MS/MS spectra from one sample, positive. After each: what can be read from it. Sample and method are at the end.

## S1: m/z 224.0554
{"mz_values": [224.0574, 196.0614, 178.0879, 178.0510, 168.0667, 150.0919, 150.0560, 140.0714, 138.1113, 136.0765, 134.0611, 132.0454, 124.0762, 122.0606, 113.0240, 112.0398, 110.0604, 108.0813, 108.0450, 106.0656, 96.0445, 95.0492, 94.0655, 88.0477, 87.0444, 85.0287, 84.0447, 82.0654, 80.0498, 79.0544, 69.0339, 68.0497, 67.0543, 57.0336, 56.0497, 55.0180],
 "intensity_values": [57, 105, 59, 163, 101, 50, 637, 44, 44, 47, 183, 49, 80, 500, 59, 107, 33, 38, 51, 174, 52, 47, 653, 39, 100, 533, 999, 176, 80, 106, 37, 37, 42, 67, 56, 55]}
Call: Ion formula C10H10NO5+; adduct and structure open. Confidence 0.96. Elutes at 1.9 min.
Peaks: 224.0574 C10H10NO5+ precursor; 124.0762 C7H10NO+ (loss of C3O4); 122.0606 C7H8NO+; 113.0240 C5H5O3+; 112.0398 C5H6NO2+; 108.0450 C6H6NO+; 106.0656 C7H8N+; 96.0445 C5H6NO+; 95.0492 C6H7O+; 94.0655 C6H8N+; 87.0444 C4H7O2+; 85.0287 C4H5O2+; 84.0447 C4H6NO+; 80.0498 C5H6N+; 79.0544 C6H7+; 67.0543 C5H7+; 57.0336 C3H5O+; 56.0497 C3H6N+; 55.0180 C3H3O+

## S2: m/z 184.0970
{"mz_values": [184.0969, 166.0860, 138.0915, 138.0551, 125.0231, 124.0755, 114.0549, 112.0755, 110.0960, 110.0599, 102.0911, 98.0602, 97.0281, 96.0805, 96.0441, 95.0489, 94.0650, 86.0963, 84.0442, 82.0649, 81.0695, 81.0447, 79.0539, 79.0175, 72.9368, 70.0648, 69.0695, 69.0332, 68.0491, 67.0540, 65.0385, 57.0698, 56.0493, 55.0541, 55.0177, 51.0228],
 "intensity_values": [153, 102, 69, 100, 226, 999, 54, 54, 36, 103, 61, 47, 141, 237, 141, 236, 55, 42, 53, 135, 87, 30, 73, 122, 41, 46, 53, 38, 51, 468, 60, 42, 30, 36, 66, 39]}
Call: Ion formula C9H14NO3+; adduct and structure open. Confidence 0.98. Elutes at 1.9 min.
Peaks: 184.0969 C9H14NO3+ precursor; 166.0860 C9H12NO2+ (loss of H2O); 138.0915 C8H12NO+ (loss of CH2O2); 138.0551 C7H8NO2+ (loss of C2H6O); 125.0231 C6H5O3+ (loss of C3H9N); 124.0755 C7H10NO+ (loss of C2H4O2); 114.0549 C5H8NO2+ (loss of C4H6O); 112.0755 C6H10NO+ (loss of C3H4O2); 110.0599 C6H8NO+ (loss of C3H6O2); 102.0911 C5H12NO+ (loss of C4H2O2); 98.0602 C5H8NO+ (loss of C4H6O2); 97.0281 C5H5O2+ (loss of C4H9NO); 96.0805 C6H10N+ (loss of C3H4O3); 96.0441 C5H6NO+ (loss of C4H8O2); 95.0489 C6H7O+ (loss of C3H7NO2); 94.0650 C6H8N+ (loss of C3H6O3); 86.0963 C5H12N+ (loss of C4H2O3); 84.0442 C4H6NO+; 82.0649 C5H8N+; 81.0695 C6H9+; 79.0539 C6H7+; 79.0175 C5H3O+; 70.0648 C4H8N+; 69.0695 C5H9+; 68.0491 C4H6N+; 67.0540 C5H7+; 65.0385 C5H5+; 57.0698 C4H9+; 55.0177 C3H3O+

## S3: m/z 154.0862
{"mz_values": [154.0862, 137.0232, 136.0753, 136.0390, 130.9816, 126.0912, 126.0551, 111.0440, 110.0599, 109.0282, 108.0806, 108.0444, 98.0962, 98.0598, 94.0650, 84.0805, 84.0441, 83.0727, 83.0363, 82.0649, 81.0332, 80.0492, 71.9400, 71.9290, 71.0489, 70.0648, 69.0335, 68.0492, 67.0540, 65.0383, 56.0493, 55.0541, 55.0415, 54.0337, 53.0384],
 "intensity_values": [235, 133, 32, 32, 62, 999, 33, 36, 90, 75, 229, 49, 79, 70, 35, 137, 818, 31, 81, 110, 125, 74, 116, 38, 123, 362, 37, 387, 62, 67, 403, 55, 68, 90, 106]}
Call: Ion formula C8H12NO2+; adduct and structure open. Confidence 0.99. Elutes at 2.0 min.
Peaks: 154.0862 C8H12NO2+ precursor; 126.0912 C7H12NO+ (loss of CO); 110.0599 C6H8NO+ (loss of C2H4O); 109.0282 C6H5O2+ (loss of C2H7N); 108.0806 C7H10N+ (loss of CH2O2); 108.0444 C6H6NO+ (loss of C2H6O); 98.0962 C6H12N+ (loss of C2O2); 98.0598 C5H8NO+ (loss of C3H4O); 84.0805 C5H10N+ (loss of C3H2O2); 84.0441 C4H6NO+ (loss of C4H6O); 82.0649 C5H8N+ (loss of C3H4O2); 81.0332 C5H5O+ (loss of C3H7NO); 80.0492 C5H6N+ (loss of C3H6O2); 71.0489 C4H7O+ (loss of C4H5NO); 70.0648 C4H8N+ (loss of C4H4O2); 68.0492 C4H6N+ (loss of C4H6O2); 67.0540 C5H7+ (loss of C3H5NO2); 65.0383 C5H5+ (loss of C3H7NO2); 56.0493 C3H6N+ (loss of C5H6O2); 55.0541 C4H7+ (loss of C4H5NO2); 54.0337 C3H4N+; 53.0384 C4H5+

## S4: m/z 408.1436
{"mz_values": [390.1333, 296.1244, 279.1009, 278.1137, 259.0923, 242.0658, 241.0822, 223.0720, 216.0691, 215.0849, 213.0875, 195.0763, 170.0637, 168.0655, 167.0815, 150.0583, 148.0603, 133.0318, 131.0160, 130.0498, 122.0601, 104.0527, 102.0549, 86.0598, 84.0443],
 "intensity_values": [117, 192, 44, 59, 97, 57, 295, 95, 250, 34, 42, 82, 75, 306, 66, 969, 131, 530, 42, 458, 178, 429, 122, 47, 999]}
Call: C15H26N3O8S+; most likely C15H25N3O8S as [M+H]+. No structure assigned. Likely class: Carboxylic acids and derivatives. Confidence 1.00. Elutes at 2.0 min.
Peaks: 390.1333 C15H24N3O7S+ (loss of H2O); 296.1244 C13H18N3O5+; 279.1009 C10H19N2O5S+; 278.1137 C13H16N3O4+; 259.0923 C10H15N2O6+; 242.0658 C10H12NO6+; 241.0822 C10H13N2O5+; 216.0691 C9H14NO3S+; 213.0875 C9H13N2O4+; 195.0763 C9H11N2O3+; 170.0637 C8H12NOS+; 168.0655 C8H10NO3+; 167.0815 C8H11N2O2+; 150.0583 C5H12NO2S+; 148.0603 C5H10NO4+; 133.0318 C5H9O2S+; 131.0160 C5H7O2S+; 130.0498 C5H8NO3+; 122.0601 C7H8NO+; 104.0527 C4H10NS+; 102.0549 C4H8NO2+; 86.0598 C4H8NO+; 84.0443 C4H6NO+
Ranked candidates for C15H25N3O8S [M+H]+: gamma-Glutamyl-gamma-glutamyl-methionine, CSCCC(NC(=O)CCC(NC(=O)CCC(N)C(=O)O)C(=O)O)C(=O)O, p=0.23; CSCCC(NC(=O)CCC(N)C(=O)NC(CCC(=O)O)C(=O)O)C(=O)O (in silico), p=0.03; not listed, p=0.74

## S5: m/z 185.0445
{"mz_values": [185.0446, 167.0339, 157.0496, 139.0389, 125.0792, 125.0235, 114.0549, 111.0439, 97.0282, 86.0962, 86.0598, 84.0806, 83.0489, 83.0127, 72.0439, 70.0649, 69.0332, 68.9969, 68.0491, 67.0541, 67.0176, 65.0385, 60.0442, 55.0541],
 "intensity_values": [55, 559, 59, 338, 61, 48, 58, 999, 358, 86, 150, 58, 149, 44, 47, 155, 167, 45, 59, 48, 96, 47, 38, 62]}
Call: The ion is best explained as C8H9O5+. Elutes at 1.9 min.
Peaks: 185.0446 C8H9O5+ precursor; 167.0339 C8H7O4+ (loss of H2O); 157.0496 C7H9O4+ (loss of CO); 139.0389 C7H7O3+ (loss of CH2O2); 125.0235 C6H5O3+ (loss of C2H4O2); 111.0439 C6H7O2+ (loss of C2H2O3); 97.0282 C5H5O2+ (loss of C3H4O3); 83.0489 C5H7O+; 83.0127 C4H3O2+; 69.0332 C4H5O+; 68.9969 C3HO2+; 67.0541 C5H7+; 67.0176 C4H3O+; 65.0385 C5H5+; 55.0541 C4H7+

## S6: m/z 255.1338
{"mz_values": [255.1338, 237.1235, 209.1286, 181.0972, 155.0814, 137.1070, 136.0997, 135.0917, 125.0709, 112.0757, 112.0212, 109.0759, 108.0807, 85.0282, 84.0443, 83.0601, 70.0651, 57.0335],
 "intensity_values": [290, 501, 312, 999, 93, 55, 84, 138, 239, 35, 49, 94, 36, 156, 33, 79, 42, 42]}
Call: C12H19N2O4+; most likely C12H18N2O4 as [M+H]+. No structure assigned. Confidence 0.84. Elutes at 2.0 min.
Peaks: 255.1338 C12H19N2O4+ precursor; 237.1235 C12H17N2O3+ (loss of H2O); 209.1286 C11H17N2O2+ (loss of CH2O2); 181.0972 C9H13N2O2+ (loss of C3H6O2); 155.0814 C7H11N2O2+; 137.1070 C8H13N2+; 135.0917 C8H11N2+; 125.0709 C6H9N2O+; 109.0759 C6H9N2+; 85.0282 C4H5O2+; 83.0601 C4H7N2+; 70.0651 C4H8N+; 57.0335 C3H5O+

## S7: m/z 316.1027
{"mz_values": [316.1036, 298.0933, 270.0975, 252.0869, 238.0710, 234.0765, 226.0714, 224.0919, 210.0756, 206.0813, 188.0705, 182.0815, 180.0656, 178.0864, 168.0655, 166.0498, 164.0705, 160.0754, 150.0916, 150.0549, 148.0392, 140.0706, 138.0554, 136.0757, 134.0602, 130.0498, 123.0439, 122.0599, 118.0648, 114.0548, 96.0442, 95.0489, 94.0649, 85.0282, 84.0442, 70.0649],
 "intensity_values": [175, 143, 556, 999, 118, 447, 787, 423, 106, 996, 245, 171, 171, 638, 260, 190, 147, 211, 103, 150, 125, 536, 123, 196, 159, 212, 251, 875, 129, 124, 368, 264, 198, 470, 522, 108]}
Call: C13H18NO8+; most likely C13H17NO8 as [M+H]+. No structure assigned. Confidence 0.94. Elutes at 1.9 min.
Peaks: 316.1036 C13H18NO8+ precursor; 270.0975 C12H16NO6+ (loss of CH2O2); 252.0869 C12H14NO5+ (loss of CH2O2 + H2O); 238.0710 C11H12NO5+ (loss of C2H6O3); 234.0765 C12H12NO4+ (loss of CH6O4); 226.0714 C10H12NO5+ (loss of C3H6O3); 224.0919 C11H14NO4+ (loss of C2H4O4); 210.0756 C10H12NO4+; 206.0813 C11H12NO3+; 188.0705 C11H10NO2+; 182.0815 C9H12NO3+; 180.0656 C9H10NO3+; 178.0864 C10H12NO2+; 168.0655 C8H10NO3+; 166.0498 C8H8NO3+; 164.0705 C9H10NO2+; 160.0754 C10H10NO+; 150.0916 C9H12NO+; 150.0549 C8H8NO2+; 148.0392 C8H6NO2+; 140.0706 C7H10NO2+; 138.0554 C7H8NO2+; 136.0757 C8H10NO+; 134.0602 C8H8NO+; 130.0498 C5H8NO3+; 123.0439 C7H7O2+; 122.0599 C7H8NO+; 118.0648 C8H8N+; 114.0548 C5H8NO2+; 96.0442 C5H6NO+; 95.0489 C6H7O+; 94.0649 C6H8N+; 85.0282 C4H5O2+; 84.0442 C4H6NO+; 70.0649 C4H8N+

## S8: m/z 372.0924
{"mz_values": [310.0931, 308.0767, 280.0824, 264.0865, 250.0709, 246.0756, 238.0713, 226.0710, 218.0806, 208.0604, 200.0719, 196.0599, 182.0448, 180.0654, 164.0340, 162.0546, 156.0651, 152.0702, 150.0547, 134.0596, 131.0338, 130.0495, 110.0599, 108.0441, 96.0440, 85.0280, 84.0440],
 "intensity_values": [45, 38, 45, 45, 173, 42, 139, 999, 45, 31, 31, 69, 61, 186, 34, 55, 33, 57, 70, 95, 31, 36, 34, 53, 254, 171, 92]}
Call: Ion formula probably C15H18NO10+. This ion alone may not settle the call. Confidence 0.57. Elutes at 1.9 min.
Peaks: 264.0865 C13H14NO5+; 250.0709 C12H12NO5+; 246.0756 C13H12NO4+; 238.0713 C11H12NO5+; 226.0710 C10H12NO5+; 218.0806 C12H12NO3+; 196.0599 C9H10NO4+; 182.0448 C8H8NO4+; 180.0654 C9H10NO3+; 162.0546 C9H8NO2+; 152.0702 C8H10NO2+; 150.0547 C8H8NO2+; 134.0596 C8H8NO+; 108.0441 C6H6NO+; 96.0440 C5H6NO+; 85.0280 C4H5O2+; 84.0440 C4H6NO+

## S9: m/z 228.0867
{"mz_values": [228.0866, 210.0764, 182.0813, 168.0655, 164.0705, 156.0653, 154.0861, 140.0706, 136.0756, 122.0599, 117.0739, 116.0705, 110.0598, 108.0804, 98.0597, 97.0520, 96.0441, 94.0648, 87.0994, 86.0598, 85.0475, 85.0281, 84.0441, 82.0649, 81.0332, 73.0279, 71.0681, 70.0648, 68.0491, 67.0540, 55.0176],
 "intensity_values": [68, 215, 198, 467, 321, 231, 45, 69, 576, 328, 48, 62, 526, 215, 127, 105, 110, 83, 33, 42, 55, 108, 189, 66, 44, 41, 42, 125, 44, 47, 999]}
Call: Ion formula C10H14NO5+; adduct and structure open. Confidence 1.00. Elutes at 1.9 min.
Peaks: 228.0866 C10H14NO5+ precursor; 210.0764 C10H12NO4+ (loss of H2O); 182.0813 C9H12NO3+ (loss of CH2O2); 168.0655 C8H10NO3+ (loss of C2H4O2); 164.0705 C9H10NO2+ (loss of CH2O2 + H2O); 156.0653 C7H10NO3+ (loss of C3H4O2); 154.0861 C8H12NO2+ (loss of C2H2O3); 140.0706 C7H10NO2+ (loss of C3H4O3); 136.0756 C8H10NO+ (loss of C2H4O4); 122.0599 C7H8NO+; 116.0705 C5H10NO2+; 110.0598 C6H8NO+; 108.0804 C7H10N+; 98.0597 C5H8NO+; 96.0441 C5H6NO+; 94.0648 C6H8N+; 86.0598 C4H8NO+; 85.0281 C4H5O2+; 84.0441 C4H6NO+; 82.0649 C5H8N+; 81.0332 C5H5O+; 73.0279 C3H5O2+; 70.0648 C4H8N+; 68.0491 C4H6N+; 67.0540 C5H7+; 55.0176 C3H3O+

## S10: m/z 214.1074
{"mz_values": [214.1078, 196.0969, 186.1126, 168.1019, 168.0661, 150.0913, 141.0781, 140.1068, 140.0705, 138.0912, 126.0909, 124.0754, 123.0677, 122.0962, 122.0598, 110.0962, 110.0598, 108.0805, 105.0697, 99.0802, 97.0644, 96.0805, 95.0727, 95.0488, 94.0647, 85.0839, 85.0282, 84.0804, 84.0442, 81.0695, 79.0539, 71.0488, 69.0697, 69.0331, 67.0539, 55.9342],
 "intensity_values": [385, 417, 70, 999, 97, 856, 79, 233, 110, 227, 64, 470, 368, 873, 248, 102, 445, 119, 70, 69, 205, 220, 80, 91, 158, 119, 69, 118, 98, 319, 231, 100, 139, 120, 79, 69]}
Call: C10H16NO4+; most likely C10H15NO4 as [M+H]+. No structure assigned. Confidence 0.88. Elutes at 1.9 min.
Peaks: 214.1078 C10H16NO4+ precursor; 196.0969 C10H14NO3+ (loss of H2O); 186.1126 C9H16NO3+ (loss of CO); 168.1019 C9H14NO2+ (loss of CH2O2); 168.0661 C8H10NO3+ (loss of C2H6O); 150.0913 C9H12NO+ (loss of CH2O2 + H2O); 140.1068 C8H14NO+ (loss of C2H2O3); 140.0705 C7H10NO2+ (loss of C3H6O2); 138.0912 C8H12NO+ (loss of C2H4O3); 126.0909 C7H12NO+ (loss of C3H4O3); 124.0754 C7H10NO+ (loss of C3H6O3); 123.0677 C7H9NO+•; 122.0962 C8H12N+ (loss of C2H4O4); 122.0598 C7H8NO+ (loss of C3H8O3); 110.0962 C7H12N+; 110.0598 C6H8NO+; 108.0805 C7H10N+; 105.0697 C8H9+; 99.0802 C6H11O+; 97.0644 C6H9O+; 96.0805 C6H10N+; 95.0488 C6H7O+; 94.0647 C6H8N+; 85.0282 C4H5O2+; 84.0804 C5H10N+; 84.0442 C4H6NO+; 81.0695 C6H9+; 79.0539 C6H7+; 71.0488 C4H7O+; 69.0697 C5H9+; 69.0331 C4H5O+; 67.0539 C5H7+

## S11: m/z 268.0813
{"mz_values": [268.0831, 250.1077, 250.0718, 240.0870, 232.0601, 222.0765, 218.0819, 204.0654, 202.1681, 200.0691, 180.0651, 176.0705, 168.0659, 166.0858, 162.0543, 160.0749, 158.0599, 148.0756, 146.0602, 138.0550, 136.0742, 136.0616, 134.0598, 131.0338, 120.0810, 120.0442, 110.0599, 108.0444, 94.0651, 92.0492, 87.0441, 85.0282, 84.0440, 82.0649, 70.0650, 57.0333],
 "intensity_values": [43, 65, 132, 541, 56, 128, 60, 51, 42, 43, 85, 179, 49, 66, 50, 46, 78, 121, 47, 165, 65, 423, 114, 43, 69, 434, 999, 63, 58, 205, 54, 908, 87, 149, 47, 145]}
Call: Ion formula C12H14NO6+; adduct and structure open. Confidence 0.95. Elutes at 2.0 min.
Peaks: 268.0831 C12H14NO6+ precursor; 240.0870 C11H14NO5+ (loss of CO); 232.0601 C12H10NO4+ (loss of 2 H2O); 222.0765 C11H12NO4+ (loss of CH2O2); 204.0654 C11H10NO3+ (loss of CH2O2 + H2O); 180.0651 C9H10NO3+ (loss of C3H4O3); 176.0705 C10H10NO2+ (loss of C2H4O4); 168.0659 C8H10NO3+; 166.0858 C9H12NO2+; 162.0543 C9H8NO2+; 160.0749 C10H10NO+; 158.0599 C10H8NO+; 148.0756 C9H10NO+; 146.0602 C9H8NO+; 138.0550 C7H8NO2+; 134.0598 C8H8NO+; 131.0338 C5H7O4+; 120.0810 C8H10N+; 120.0442 C7H6NO+; 110.0599 C6H8NO+; 108.0444 C6H6NO+; 94.0651 C6H8N+; 92.0492 C6H6N+; 87.0441 C4H7O2+; 85.0282 C4H5O2+; 84.0440 C4H6NO+; 82.0649 C5H8N+; 70.0650 C4H8N+; 57.0333 C3H5O+

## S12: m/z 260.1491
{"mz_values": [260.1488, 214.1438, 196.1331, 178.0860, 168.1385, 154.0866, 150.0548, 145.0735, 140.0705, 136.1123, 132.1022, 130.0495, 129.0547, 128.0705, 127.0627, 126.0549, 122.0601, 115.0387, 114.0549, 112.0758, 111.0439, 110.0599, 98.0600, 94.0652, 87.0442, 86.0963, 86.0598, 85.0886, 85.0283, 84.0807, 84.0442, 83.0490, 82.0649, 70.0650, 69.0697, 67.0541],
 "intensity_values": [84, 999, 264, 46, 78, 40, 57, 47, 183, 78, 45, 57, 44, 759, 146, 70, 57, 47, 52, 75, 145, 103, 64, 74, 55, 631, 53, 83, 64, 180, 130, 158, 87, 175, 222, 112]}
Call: C12H22NO5+; most likely C12H21NO5 as [M+H]+. No structure assigned. Likely class: Carboxylic acids and derivatives. Confidence 0.97. Elutes at 2.0 min.
Peaks: 260.1488 C12H22NO5+ precursor; 214.1438 C11H20NO3+ (loss of CH2O2); 196.1331 C11H18NO2+ (loss of CH2O2 + H2O); 178.0860 C10H12NO2+ (loss of C2H10O3); 168.1385 C10H18NO+ (loss of C2H4O4); 154.0866 C8H12NO2+; 140.0705 C7H10NO2+; 136.1123 C9H14N+; 132.1022 C6H14NO2+; 130.0495 C5H8NO3+; 129.0547 C6H9O3+; 128.0705 C6H10NO2+; 126.0549 C6H8NO2+; 122.0601 C7H8NO+; 115.0387 C5H7O3+; 114.0549 C5H8NO2+; 112.0758 C6H10NO+; 111.0439 C6H7O2+; 110.0599 C6H8NO+; 98.0600 C5H8NO+; 94.0652 C6H8N+; 87.0442 C4H7O2+; 86.0963 C5H12N+; 86.0598 C4H8NO+; 85.0283 C4H5O2+; 84.0807 C5H10N+; 84.0442 C4H6NO+; 83.0490 C5H7O+; 82.0649 C5H8N+; 70.0650 C4H8N+; 69.0697 C5H9+; 67.0541 C5H7+
Ranked candidates for C12H21NO5 [M+H]+: CC(=O)C(CCC(=O)O)NC(CC(C)C)C(=O)O (in silico), p=0.10; not listed, p=0.90

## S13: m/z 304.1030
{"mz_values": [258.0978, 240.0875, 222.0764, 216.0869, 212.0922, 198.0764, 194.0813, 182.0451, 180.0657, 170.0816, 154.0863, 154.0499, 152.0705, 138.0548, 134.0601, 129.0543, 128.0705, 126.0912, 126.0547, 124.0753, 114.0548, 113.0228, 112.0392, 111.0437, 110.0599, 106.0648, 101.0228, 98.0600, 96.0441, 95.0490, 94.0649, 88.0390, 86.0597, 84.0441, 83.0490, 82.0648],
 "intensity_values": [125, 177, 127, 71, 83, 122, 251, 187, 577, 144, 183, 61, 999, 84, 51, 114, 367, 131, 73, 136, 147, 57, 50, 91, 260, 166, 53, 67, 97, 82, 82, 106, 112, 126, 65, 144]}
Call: Ion formula C12H18NO8+; adduct and structure open. Confidence 0.97. Elutes at 2.0 min.
Peaks: 222.0764 C11H12NO4+ (loss of CH6O4); 216.0869 C9H14NO5+ (loss of C3H4O3); 212.0922 C10H14NO4+ (loss of C2H4O4); 198.0764 C9H12NO4+; 194.0813 C10H12NO3+; 182.0451 C8H8NO4+; 180.0657 C9H10NO3+; 170.0816 C8H12NO3+; 154.0863 C8H12NO2+; 154.0499 C7H8NO3+; 152.0705 C8H10NO2+; 138.0548 C7H8NO2+; 134.0601 C8H8NO+; 129.0543 C6H9O3+; 128.0705 C6H10NO2+; 126.0912 C7H12NO+; 126.0547 C6H8NO2+; 124.0753 C7H10NO+; 114.0548 C5H8NO2+; 113.0228 C5H5O3+; 112.0392 C5H6NO2+; 111.0437 C6H7O2+; 110.0599 C6H8NO+; 106.0648 C7H8N+; 101.0228 C4H5O3+; 98.0600 C5H8NO+; 96.0441 C5H6NO+; 95.0490 C6H7O+; 94.0649 C6H8N+; 88.0390 C3H6NO2+; 86.0597 C4H8NO+; 84.0441 C4H6NO+; 83.0490 C5H7O+; 82.0648 C5H8N+

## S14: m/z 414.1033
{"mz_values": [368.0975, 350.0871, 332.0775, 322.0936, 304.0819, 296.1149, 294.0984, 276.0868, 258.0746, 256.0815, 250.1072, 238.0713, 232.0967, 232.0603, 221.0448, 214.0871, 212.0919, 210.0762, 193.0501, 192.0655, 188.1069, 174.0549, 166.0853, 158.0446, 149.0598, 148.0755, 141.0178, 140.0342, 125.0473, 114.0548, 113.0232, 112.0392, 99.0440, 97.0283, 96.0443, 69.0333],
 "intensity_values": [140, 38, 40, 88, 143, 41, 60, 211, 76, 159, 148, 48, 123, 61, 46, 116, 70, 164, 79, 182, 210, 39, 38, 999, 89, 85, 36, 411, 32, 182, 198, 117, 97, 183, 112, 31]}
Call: Ion formula probably C17H20NO11+. Confidence 0.61. Elutes at 2.0 min.
Peaks: 368.0975 C16H18NO9+ (loss of CH2O2); 304.0819 C15H14NO6+; 276.0868 C14H14NO5+; 256.0815 C11H14NO6+; 250.1072 C13H16NO4+; 238.0713 C11H12NO5+; 232.0967 C13H14NO3+; 232.0603 C12H10NO4+; 221.0448 C11H9O5+; 212.0919 C10H14NO4+; 210.0762 C10H12NO4+; 193.0501 C10H9O4+; 192.0655 C10H10NO3+; 188.1069 C12H14NO+; 158.0446 C6H8NO4+; 149.0598 C9H9O2+; 148.0755 C9H10NO+; 140.0342 C6H6NO3+; 114.0548 C5H8NO2+; 113.0232 C5H5O3+; 112.0392 C5H6NO2+; 99.0440 C5H7O2+; 97.0283 C5H5O2+; 96.0443 C5H6NO+

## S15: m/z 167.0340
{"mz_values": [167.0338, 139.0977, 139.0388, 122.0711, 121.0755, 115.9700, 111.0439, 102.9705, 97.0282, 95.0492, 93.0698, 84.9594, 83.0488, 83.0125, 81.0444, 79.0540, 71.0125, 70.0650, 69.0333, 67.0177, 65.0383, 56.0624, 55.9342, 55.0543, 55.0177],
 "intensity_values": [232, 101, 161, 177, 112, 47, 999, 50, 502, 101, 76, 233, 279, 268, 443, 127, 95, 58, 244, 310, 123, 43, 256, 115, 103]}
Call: Ion formula C8H7O4+; adduct and structure open. Confidence 1.00. Elutes at 1.9 min.
Peaks: 167.0338 C8H7O4+ precursor; 139.0388 C7H7O3+ (loss of CO); 111.0439 C6H7O2+ (loss of C2O2); 97.0282 C5H5O2+ (loss of C3H2O2); 95.0492 C6H7O+ (loss of C2O3); 83.0488 C5H7O+ (loss of C3O3); 83.0125 C4H3O2+ (loss of C4H4O2); 79.0540 C6H7+ (loss of C2O4); 71.0125 C3H3O2+ (loss of C5H4O2); 69.0333 C4H5O+ (loss of C4H2O3); 67.0177 C4H3O+; 65.0383 C5H5+; 55.0177 C3H3O+

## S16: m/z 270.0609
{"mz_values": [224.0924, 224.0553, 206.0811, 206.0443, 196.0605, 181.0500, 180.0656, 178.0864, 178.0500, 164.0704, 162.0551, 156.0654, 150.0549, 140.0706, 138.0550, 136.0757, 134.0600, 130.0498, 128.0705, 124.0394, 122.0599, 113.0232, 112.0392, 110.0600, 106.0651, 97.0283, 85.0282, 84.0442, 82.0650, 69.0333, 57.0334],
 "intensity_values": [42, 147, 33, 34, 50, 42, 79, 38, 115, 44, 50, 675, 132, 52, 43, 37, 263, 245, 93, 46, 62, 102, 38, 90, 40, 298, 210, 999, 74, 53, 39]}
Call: Ion formula C11H12NO7+; adduct and structure open. Likely class: Carboxylic acids and derivatives. Confidence 0.99. Elutes at 2.0 min.
Peaks: 224.0553 C10H10NO5+ (loss of CH2O2); 196.0605 C9H10NO4+ (loss of C2H2O3); 181.0500 C9H9O4+ (loss of C2H3NO3); 180.0656 C9H10NO3+ (loss of C2H2O4); 178.0500 C9H8NO3+ (loss of C2H4O4); 164.0704 C9H10NO2+; 162.0551 C9H8NO2+; 156.0654 C7H10NO3+; 150.0549 C8H8NO2+; 140.0706 C7H10NO2+; 138.0550 C7H8NO2+; 134.0600 C8H8NO+; 130.0498 C5H8NO3+; 124.0394 C6H6NO2+; 122.0599 C7H8NO+; 113.0232 C5H5O3+; 110.0600 C6H8NO+; 97.0283 C5H5O2+; 85.0282 C4H5O2+; 84.0442 C4H6NO+; 82.0650 C5H8N+; 69.0333 C4H5O+

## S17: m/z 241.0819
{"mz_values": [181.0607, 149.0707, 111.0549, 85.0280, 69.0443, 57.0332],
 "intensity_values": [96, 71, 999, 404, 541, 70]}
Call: Ion formula C10H13N2O5+; adduct and structure open. Confidence 0.99. Elutes at 1.9 min.
Peaks: 181.0607 C8H9N2O3+ (loss of C2H4O2); 149.0707 C8H9N2O+ (loss of C2H4O4); 111.0549 C5H7N2O+; 85.0280 C4H5O2+; 69.0443 C3H5N2+; 57.0332 C3H5O+

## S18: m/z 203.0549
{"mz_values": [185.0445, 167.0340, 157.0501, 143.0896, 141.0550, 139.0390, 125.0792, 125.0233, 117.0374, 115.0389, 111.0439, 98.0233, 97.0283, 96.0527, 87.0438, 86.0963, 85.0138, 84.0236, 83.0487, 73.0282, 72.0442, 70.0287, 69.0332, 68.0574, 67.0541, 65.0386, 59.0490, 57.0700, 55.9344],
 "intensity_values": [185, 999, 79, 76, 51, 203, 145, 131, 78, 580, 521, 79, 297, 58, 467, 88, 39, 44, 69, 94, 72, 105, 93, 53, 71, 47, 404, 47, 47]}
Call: Ion formula C8H11O6+; adduct and structure open. Confidence 0.99. Elutes at 1.9 min.
Peaks: 185.0445 C8H9O5+ (loss of H2O); 167.0340 C8H7O4+ (loss of 2 H2O); 157.0501 C7H9O4+ (loss of CH2O2); 141.0550 C7H9O3+ (loss of CH2O3); 139.0390 C7H7O3+ (loss of CH2O2 + H2O); 125.0233 C6H5O3+ (loss of C2H6O3); 115.0389 C5H7O3+ (loss of C3H4O3); 111.0439 C6H7O2+ (loss of C2H4O4); 97.0283 C5H5O2+; 87.0438 C4H7O2+; 83.0487 C5H7O+; 73.0282 C3H5O2+; 69.0332 C4H5O+; 67.0541 C5H7+; 65.0386 C5H5+; 59.0490 C3H7O+; 57.0700 C4H9+

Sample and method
Source: Amycolatopsis japonicum
Mass spectrometer: Orbitrap ID-X
Preparation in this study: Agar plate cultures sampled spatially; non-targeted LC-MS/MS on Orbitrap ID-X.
Setting: agar plate
Genotype: EDDS gene deletion mutant
Dataset: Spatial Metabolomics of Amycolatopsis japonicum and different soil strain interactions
